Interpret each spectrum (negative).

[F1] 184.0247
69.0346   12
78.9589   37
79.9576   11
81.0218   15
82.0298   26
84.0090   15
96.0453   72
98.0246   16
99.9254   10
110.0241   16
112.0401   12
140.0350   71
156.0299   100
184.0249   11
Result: The ion is C7H6NO5-. (p = 0.99).
Peak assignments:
69.0346 C4H5O-
81.0218 C4H3NO-•
82.0298 C4H4NO-
84.0090 C3H2NO2-
96.0453 C5H6NO- (loss of C2O4)
98.0246 C4H4NO2- (loss of C3H2O3)
110.0241 C5H4NO2- (loss of C2H2O3)
112.0401 C5H6NO2- (loss of C2O3)
140.0350 C6H6NO3- (loss of CO2)
156.0299 C6H6NO4- (loss of CO)
184.0249 C7H6NO5- (precursor)

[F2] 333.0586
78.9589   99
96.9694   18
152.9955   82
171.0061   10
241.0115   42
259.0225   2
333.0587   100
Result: Likely formula C9H19O11P ([M-H]-, ion C9H18O11P-). (p = 0.99).
Peak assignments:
78.9589 O3P-
96.9694 H2O4P-
152.9955 C3H6O5P-
171.0061 C3H8O6P-
241.0115 C6H10O8P- (loss of C3H8O3)
333.0587 C9H18O11P- (precursor)
Possible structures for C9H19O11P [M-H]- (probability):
Glycerylphosphoinositol, O=P(O)(OCC(O)CO)OC1C(O)C(O)C(O)C(O)C1O, p=0.49
O=P(O)(OCC(O)CO)OC1OC(CO)C(O)C(O)C1O, p=0.07
O=P(O)(OC(CO)CO)OC1C(O)C(O)C(O)C(O)C1O (in silico), p=0.03
other, p=0.41

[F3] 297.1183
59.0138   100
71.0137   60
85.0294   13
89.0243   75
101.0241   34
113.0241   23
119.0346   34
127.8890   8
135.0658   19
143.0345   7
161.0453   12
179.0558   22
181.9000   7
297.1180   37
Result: Likely formula C11H22O9 ([M-H]-, ion C11H21O9-). (p = 0.97).
Peak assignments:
59.0138 C2H3O2-
71.0137 C3H3O2-
85.0294 C4H5O2-
89.0243 C3H5O3-
101.0241 C4H5O3-
113.0241 C5H5O3-
119.0346 C4H7O4-
135.0658 C5H11O4-
143.0345 C6H7O4-
161.0453 C6H9O5-
179.0558 C6H11O6-
297.1180 C11H21O9- (precursor)

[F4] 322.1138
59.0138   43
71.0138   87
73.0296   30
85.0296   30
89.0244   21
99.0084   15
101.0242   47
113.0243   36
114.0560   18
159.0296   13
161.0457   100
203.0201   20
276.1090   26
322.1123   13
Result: The ion is C12H20NO9-. (p = 1.00).
Peak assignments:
59.0138 C2H3O2-
71.0138 C3H3O2-
73.0296 C3H5O2-
85.0296 C4H5O2-
89.0244 C3H5O3-
99.0084 C4H3O3-
101.0242 C4H5O3-
113.0243 C5H5O3-
114.0560 C5H8NO2-
159.0296 C6H7O5-
161.0457 C6H9O5-
203.0201 C7H7O7-
276.1090 C11H18NO7- (loss of CH2O2)
322.1123 C12H20NO9- (precursor)

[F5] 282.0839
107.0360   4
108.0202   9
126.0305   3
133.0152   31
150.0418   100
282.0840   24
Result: [M-H]-, C10H13N5O5, N=c1nc(O)c2ncn(C3OC(CO)C(O)C3O)c2[nH]1, Guanosine [level 2].
Peak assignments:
107.0360 C4H3N4-
108.0202 C4H2N3O-
126.0305 C4H4N3O2-
150.0418 C5H4N5O- (piece *n1cnc2c(O)nc(=N)[nH]c21)
282.0840 C10H12N5O5- (precursor)

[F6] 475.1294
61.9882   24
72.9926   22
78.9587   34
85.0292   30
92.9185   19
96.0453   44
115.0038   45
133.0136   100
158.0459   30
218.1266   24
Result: The ion is C16H27O16-. This ion alone may not settle the call. (p = 0.93).
Peak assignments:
72.9926 C2HO3-
85.0292 C4H5O2-
115.0038 C4H3O4-
133.0136 C4H5O5-

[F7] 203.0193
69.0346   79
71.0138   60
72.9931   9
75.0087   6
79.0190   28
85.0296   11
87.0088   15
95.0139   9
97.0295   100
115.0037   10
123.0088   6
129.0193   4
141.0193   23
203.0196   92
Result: The ion is C7H7O7-. (p = 1.00).
Peak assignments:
69.0346 C4H5O-
71.0138 C3H3O2-
72.9931 C2HO3-
75.0087 C2H3O3-
79.0190 C5H3O-
85.0296 C4H5O2-
87.0088 C3H3O3-
95.0139 C5H3O2-
97.0295 C5H5O2-
115.0037 C4H3O4- (loss of C3H4O3)
129.0193 C5H5O4- (loss of C2H2O3)
141.0193 C6H5O4- (loss of CH2O3)
203.0196 C7H7O7- (precursor)

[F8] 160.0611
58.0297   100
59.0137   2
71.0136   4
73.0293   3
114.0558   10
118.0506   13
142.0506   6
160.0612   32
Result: The ion is C6H10NO4-. (p = 0.99).
Peak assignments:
58.0297 C2H4NO-
71.0136 C3H3O2- (loss of C3H7NO2)
114.0558 C5H8NO2- (loss of CH2O2)
118.0506 C4H8NO3- (loss of C2H2O)
142.0506 C6H8NO3- (loss of H2O)
160.0612 C6H10NO4- (precursor)

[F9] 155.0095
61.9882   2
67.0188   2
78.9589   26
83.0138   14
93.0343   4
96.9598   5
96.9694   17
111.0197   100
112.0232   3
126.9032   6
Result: Likely formula C5H4N2O4 ([M-H]-, ion C5H3N2O4-). (p = 0.97).
Peak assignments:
83.0138 C4H3O2- (loss of CN2O2)
111.0197 C4H3N2O2- (loss of CO2)
Possible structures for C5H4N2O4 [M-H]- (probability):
Orotic acid, O=C(O)c1cc(O)nc(O)n1, p=0.50
other, p=0.50

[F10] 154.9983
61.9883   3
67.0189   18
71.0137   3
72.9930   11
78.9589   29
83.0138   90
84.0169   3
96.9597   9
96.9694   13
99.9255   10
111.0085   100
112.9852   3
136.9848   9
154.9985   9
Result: Likely formula C6H4O5 ([M-H]-, ion C6H3O5-). (p = 0.94).
Peak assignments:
67.0189 C4H3O- (loss of C2O4)
72.9930 C2HO3- (loss of C4H2O2)
83.0138 C4H3O2- (loss of C2O3)
111.0085 C5H3O3- (loss of CO2)
154.9985 C6H3O5- (precursor)
Possible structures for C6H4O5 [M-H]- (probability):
2,5-Furandicarboxylic acid, O=C(O)c1ccc(C(=O)O)o1, p=0.35
2-hydroxy-6-oxopyran-4-carboxylic acid, O=C(O)c1cc(O)oc(=O)c1, p=0.21
2,6-dioxo-3H-pyran-3-carboxylic acid, O=C1C=CC(C(=O)O)C(=O)O1, p=0.07
2-(2,5-dioxofuran-3-yl)acetic acid, O=C(O)CC1=CC(=O)OC1=O, p=0.07
other, p=0.30

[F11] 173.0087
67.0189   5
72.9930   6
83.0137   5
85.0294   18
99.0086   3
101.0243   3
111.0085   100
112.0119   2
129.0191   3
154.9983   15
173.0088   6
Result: The ion is C6H5O6-. Possibly formed in the source. (p = 1.00).
Peak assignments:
67.0189 C4H3O-
72.9930 C2HO3-
83.0137 C4H3O2- (loss of C2H2O4)
85.0294 C4H5O2- (loss of C2O4)
111.0085 C5H3O3- (loss of CH2O3)
173.0088 C6H5O6- (precursor)

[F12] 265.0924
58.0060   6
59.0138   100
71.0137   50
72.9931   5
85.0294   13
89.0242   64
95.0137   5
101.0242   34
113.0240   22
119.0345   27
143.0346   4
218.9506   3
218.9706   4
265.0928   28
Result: Likely formula C10H18O8 ([M-H]-, ion C10H17O8-). (p = 0.98).
Peak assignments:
59.0138 C2H3O2-
71.0137 C3H3O2-
72.9931 C2HO3-
85.0294 C4H5O2-
89.0242 C3H5O3-
95.0137 C5H3O2-
101.0242 C4H5O3-
113.0240 C5H5O3-
119.0345 C4H7O4-
143.0346 C6H7O4-
265.0928 C10H17O8- (precursor)
Possible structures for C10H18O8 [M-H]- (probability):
CC(C)(OC1OC(CO)C(O)C(O)C1O)C(=O)O, p=0.23
other, p=0.77

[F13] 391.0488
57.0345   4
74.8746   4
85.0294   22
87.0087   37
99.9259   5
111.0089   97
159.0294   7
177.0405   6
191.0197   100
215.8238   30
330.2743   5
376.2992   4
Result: Ion C18H15O8S-; neutral C18H16O8S, RDBE 11; structure open.
Peak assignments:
57.0345 C3H5O-
85.0294 C4H5O2-
87.0087 C3H3O3-
111.0089 C5H3O3-
159.0294 C6H7O5-
177.0405 C6H9O6-
191.0197 C6H7O7-

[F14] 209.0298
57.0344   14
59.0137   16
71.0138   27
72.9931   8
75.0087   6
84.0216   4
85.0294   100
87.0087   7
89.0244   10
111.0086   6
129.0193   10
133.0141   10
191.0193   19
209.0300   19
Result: [M-H]- of Mucic acid (C6H10O8); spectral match. C(O)(C(=O)O)C(O)C(O)C(O)C(=O)O.
Peak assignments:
57.0344 C3H5O-
59.0137 C2H3O2- acetate or sugar cross-ring ion
71.0138 C3H3O2-
72.9931 C2HO3-
75.0087 C2H3O3-
85.0294 C4H5O2-
87.0087 C3H3O3-
89.0244 C3H5O3-
129.0193 C5H5O4- (loss of CH4O4)
133.0141 C4H5O5- (piece *C(O)C(O)C(O)C(=O)O)
191.0193 C6H7O7- (loss of H2O)
209.0300 C6H9O8- (precursor)

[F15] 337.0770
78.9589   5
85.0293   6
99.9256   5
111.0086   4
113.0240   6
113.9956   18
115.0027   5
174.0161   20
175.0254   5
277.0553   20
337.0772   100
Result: The ion is C12H17O11-. Class: Fatty Acyls. (p = 1.00).
Peak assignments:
85.0293 C4H5O2-
111.0086 C5H3O3-
113.0240 C5H5O3-
113.9956 C4H2O4-•
115.0027 C4H3O4-
174.0161 C6H6O6-•
175.0254 C6H7O6-
277.0553 C10H13O9- (loss of C2H4O2)
337.0772 C12H17O11- (precursor)

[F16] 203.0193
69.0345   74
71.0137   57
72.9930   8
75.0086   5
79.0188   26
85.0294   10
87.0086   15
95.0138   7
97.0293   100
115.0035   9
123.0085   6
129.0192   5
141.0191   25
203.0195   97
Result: The ion is C7H7O7-. (p = 1.00).
Peak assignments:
69.0345 C4H5O-
71.0137 C3H3O2-
72.9930 C2HO3-
75.0086 C2H3O3-
79.0188 C5H3O-
85.0294 C4H5O2-
87.0086 C3H3O3-
95.0138 C5H3O2-
97.0293 C5H5O2-
115.0035 C4H3O4- (loss of C3H4O3)
129.0192 C5H5O4- (loss of C2H2O3)
141.0191 C6H5O4- (loss of CH2O3)
203.0195 C7H7O7- (precursor)

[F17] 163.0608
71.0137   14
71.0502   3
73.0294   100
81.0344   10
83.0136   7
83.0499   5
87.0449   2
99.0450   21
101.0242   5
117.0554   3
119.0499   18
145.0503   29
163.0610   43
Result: The ion is C6H11O5-. (p = 1.00).
Peak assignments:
71.0137 C3H3O2- (loss of C3H8O3)
73.0294 C3H5O2- (loss of C3H6O3)
81.0344 C5H5O- (loss of CH6O4)
83.0136 C4H3O2- (loss of C2H8O3)
83.0499 C5H7O- (loss of CH4O4)
99.0450 C5H7O2- (loss of CH2O2 + H2O)
101.0242 C4H5O3- (loss of C2H6O2)
145.0503 C6H9O4- (loss of H2O)
163.0610 C6H11O5- (precursor)

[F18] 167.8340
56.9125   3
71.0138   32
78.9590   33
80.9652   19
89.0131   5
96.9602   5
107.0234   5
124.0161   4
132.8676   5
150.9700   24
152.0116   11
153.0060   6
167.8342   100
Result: No confident match or formula.

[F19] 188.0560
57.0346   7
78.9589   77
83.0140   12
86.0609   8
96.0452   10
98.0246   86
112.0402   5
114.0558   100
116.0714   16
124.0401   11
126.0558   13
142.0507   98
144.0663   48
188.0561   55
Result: The ion is C7H10NO5-. (p = 0.99).
Peak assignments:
57.0346 C3H5O-
83.0140 C4H3O2-
86.0609 C4H8NO-
96.0452 C5H6NO- (loss of C2H4O4)
98.0246 C4H4NO2- (loss of C3H6O3)
112.0402 C5H6NO2- (loss of C2H4O3)
114.0558 C5H8NO2- (loss of C2H2O3)
116.0714 C5H10NO2- (loss of C2O3)
124.0401 C6H6NO2- (loss of CH2O2 + H2O)
126.0558 C6H8NO2- (loss of CH2O3)
142.0507 C6H8NO3- (loss of CH2O2)
144.0663 C6H10NO3- (loss of CO2)
188.0561 C7H10NO5- (precursor)

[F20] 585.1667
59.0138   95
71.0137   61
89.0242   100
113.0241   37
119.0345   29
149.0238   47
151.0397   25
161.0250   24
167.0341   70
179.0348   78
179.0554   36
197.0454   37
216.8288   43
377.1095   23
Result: Likely formula C21H32O16 ([M+HCOO]-, ion C22H33O18-). (p = 0.76).
Peak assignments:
59.0138 C2H3O2-
71.0137 C3H3O2-
89.0242 C3H5O3-
113.0241 C5H5O3-
119.0345 C4H7O4-
149.0238 C8H5O3-
151.0397 C8H7O3-
161.0250 C9H5O3-
167.0341 C8H7O4-
179.0348 C9H7O4-
179.0554 C6H11O6-
197.0454 C9H9O5-

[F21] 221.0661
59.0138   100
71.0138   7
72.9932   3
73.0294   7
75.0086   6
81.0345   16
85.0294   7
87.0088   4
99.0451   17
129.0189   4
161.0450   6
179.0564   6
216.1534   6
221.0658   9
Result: Likely formula C8H14O7 ([M-H]-, ion C8H13O7-). (p = 0.98).
Peak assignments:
59.0138 C2H3O2-
71.0138 C3H3O2-
73.0294 C3H5O2-
75.0086 C2H3O3-
81.0345 C5H5O-
85.0294 C4H5O2-
87.0088 C3H3O3-
99.0451 C5H7O2-
161.0450 C6H9O5- (loss of C2H4O2)
179.0564 C6H11O6- (loss of C2H2O)
221.0658 C8H13O7- (precursor)
Possible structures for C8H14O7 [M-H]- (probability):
CC(=O)OC(C)C(O)C(O)C(O)C(=O)O (in silico), p=0.07
6-acetyloxy-3,4,5-trihydroxyhexanoic acid, CC(=O)OCC(O)C(O)C(O)CC(=O)O, p=0.03
other, p=0.90

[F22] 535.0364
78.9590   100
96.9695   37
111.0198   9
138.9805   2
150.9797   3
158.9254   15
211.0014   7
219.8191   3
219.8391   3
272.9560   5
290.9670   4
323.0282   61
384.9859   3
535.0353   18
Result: Level 2: UDP-xylose | C14H22N2O16P2 | [M-H]- | C1(OP(=O)(O)OP(=O)(O)OCC2OC(n3ccc(=O)[nH]c3=O)C(O)C2O)OCC(O)C(O)C1O Stereochemistry is not determined.
Peak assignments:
78.9590 O3P-
96.9695 H2O4P-
111.0198 C4H3N2O2-
138.9805 C2H4O5P-
150.9797 C3H4O5P-
211.0014 C5H8O7P-
272.9560 C5H7O9P2-
290.9670 C5H9O10P2-
323.0282 C9H12N2O9P-
535.0353 C14H21N2O16P2- (precursor)

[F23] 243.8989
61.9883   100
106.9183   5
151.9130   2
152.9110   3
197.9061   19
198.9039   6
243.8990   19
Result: No annotation.

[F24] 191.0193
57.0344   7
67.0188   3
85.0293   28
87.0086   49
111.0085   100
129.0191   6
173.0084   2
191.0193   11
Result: Level 2: Citric acid | C6H8O7 | [M-H]- | O=C(O)CC(O)(CC(=O)O)C(=O)O Isomers are not excluded.
Peak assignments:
57.0344 C3H5O-
85.0293 C4H5O2-
87.0086 C3H3O3-
111.0085 C5H3O3- (loss of CH4O4)
129.0191 C5H5O4- (loss of CH2O3)
173.0084 C6H5O6- (loss of H2O)
191.0193 C6H7O7- (precursor)

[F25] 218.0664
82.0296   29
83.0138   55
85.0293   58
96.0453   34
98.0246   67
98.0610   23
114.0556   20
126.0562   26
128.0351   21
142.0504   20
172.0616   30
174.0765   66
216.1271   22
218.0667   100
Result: The ion is C8H12NO6-. (p = 1.00).
Peak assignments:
82.0296 C4H4NO-
83.0138 C4H3O2-
85.0293 C4H5O2-
96.0453 C5H6NO-
98.0246 C4H4NO2-
98.0610 C5H8NO-
114.0556 C5H8NO2-
126.0562 C6H8NO2- (loss of C2H4O4)
128.0351 C5H6NO3- (loss of C3H6O3)
142.0504 C6H8NO3- (loss of C2H4O3)
172.0616 C7H10NO4- (loss of CH2O2)
174.0765 C7H12NO4- (loss of CO2)
218.0667 C8H12NO6- (precursor)

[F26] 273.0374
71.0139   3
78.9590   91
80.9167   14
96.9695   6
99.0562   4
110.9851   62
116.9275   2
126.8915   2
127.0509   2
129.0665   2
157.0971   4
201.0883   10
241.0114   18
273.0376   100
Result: Likely formula C7H15O9P ([M-H]-, ion C7H14O9P-). (p = 0.97).
Peak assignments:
78.9590 O3P-
96.9695 H2O4P-
110.9851 CH4O4P-
241.0114 C6H10O8P- (loss of CH4O)
273.0376 C7H14O9P- (precursor)
Possible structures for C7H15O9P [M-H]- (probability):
COP(=O)(O)OC1C(O)C(O)C(O)C(O)C1O, p=0.47
COP(=O)(O)OC1OC(CO)C(O)C(O)C1O, p=0.13
COP(=O)(O)OCC1OC(O)C(O)C(O)C1O, p=0.04
other, p=0.36

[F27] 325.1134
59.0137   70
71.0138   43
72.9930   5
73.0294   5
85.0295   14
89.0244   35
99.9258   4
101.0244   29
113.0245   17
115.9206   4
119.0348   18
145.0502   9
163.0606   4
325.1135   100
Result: The ion is C12H21O10-. (p = 1.00).
Peak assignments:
59.0137 C2H3O2-
71.0138 C3H3O2-
72.9930 C2HO3-
73.0294 C3H5O2-
85.0295 C4H5O2-
89.0244 C3H5O3-
101.0244 C4H5O3-
113.0245 C5H5O3-
119.0348 C4H7O4-
145.0502 C6H9O4-
163.0606 C6H11O5-
325.1135 C12H21O10- (precursor)

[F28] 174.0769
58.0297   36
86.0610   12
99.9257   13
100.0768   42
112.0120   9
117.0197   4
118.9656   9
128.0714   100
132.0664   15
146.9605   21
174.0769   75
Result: The ion is C7H12NO4-. (p = 1.00).
Peak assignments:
58.0297 C2H4NO-
86.0610 C4H8NO- (loss of C3H4O3)
100.0768 C5H10NO- (loss of C2H2O3)
117.0197 C4H5O4- (loss of C3H7N)
128.0714 C6H10NO2- (loss of CH2O2)
132.0664 C5H10NO3- (loss of C2H2O)
174.0769 C7H12NO4- (precursor)

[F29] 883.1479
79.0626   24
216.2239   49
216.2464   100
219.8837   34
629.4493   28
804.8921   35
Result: No confident match or formula.

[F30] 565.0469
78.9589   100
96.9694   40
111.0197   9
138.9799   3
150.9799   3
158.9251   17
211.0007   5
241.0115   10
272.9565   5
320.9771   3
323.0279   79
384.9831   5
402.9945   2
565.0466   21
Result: Neutral formula C15H24N2O17P2 ([M-H]-); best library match Uridine diphosphate glucose, SMILES c1cn(C2OC(COP(=O)(O)OP(=O)(O)OC3OC(CO)C(O)C(O)C3O)C(O)C2O)c(=O)[nH]c1=O. Stereochemistry is not determined.
Peak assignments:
78.9589 O3P-
96.9694 H2O4P-
111.0197 C4H3N2O2-
138.9799 C2H4O5P-
150.9799 C3H4O5P-
211.0007 C5H8O7P-
241.0115 C6H10O8P-
272.9565 C5H7O9P2-
320.9771 C6H11O11P2-
323.0279 C9H12N2O9P-
384.9831 C9H11N2O11P2-
402.9945 C9H13N2O12P2-
565.0466 C15H23N2O17P2- (precursor)

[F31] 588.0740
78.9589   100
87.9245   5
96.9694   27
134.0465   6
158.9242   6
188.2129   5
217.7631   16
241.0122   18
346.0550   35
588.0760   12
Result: [M-H]-, C16H25N5O15P2, O1C(CO)C(O)C(O)C(O)C1OP(=O)(O)OP(=O)(O)OCC1OC(n2cnc3c(N)ncnc32)C(O)C1O, Adp-glucose [level 2] No standard was run, so an isomer is possible.
Peak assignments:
78.9589 O3P-
96.9694 H2O4P-
346.0550 C10H13N5O7P-
588.0760 C16H24N5O15P2- (precursor)

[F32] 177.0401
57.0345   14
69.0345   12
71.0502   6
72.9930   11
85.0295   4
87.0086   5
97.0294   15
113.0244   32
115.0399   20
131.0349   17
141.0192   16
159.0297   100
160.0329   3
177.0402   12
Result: The ion is C6H9O6-. (p = 1.00).
Peak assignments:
57.0345 C3H5O-
69.0345 C4H5O-
71.0502 C4H7O-
72.9930 C2HO3-
85.0295 C4H5O2- (loss of C2H4O4)
87.0086 C3H3O3- (loss of C3H6O3)
97.0294 C5H5O2- (loss of CH4O4)
113.0244 C5H5O3- (loss of CH2O2 + H2O)
115.0399 C5H7O3- (loss of CH2O3)
131.0349 C5H7O4- (loss of CH2O2)
141.0192 C6H5O4- (loss of 2 H2O)
159.0297 C6H7O5- (loss of H2O)
177.0402 C6H9O6- (precursor)

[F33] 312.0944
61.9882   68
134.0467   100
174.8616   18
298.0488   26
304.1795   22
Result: The ion is C11H14N5O6-. (p = 0.92).
Peak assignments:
134.0467 C5H4N5-
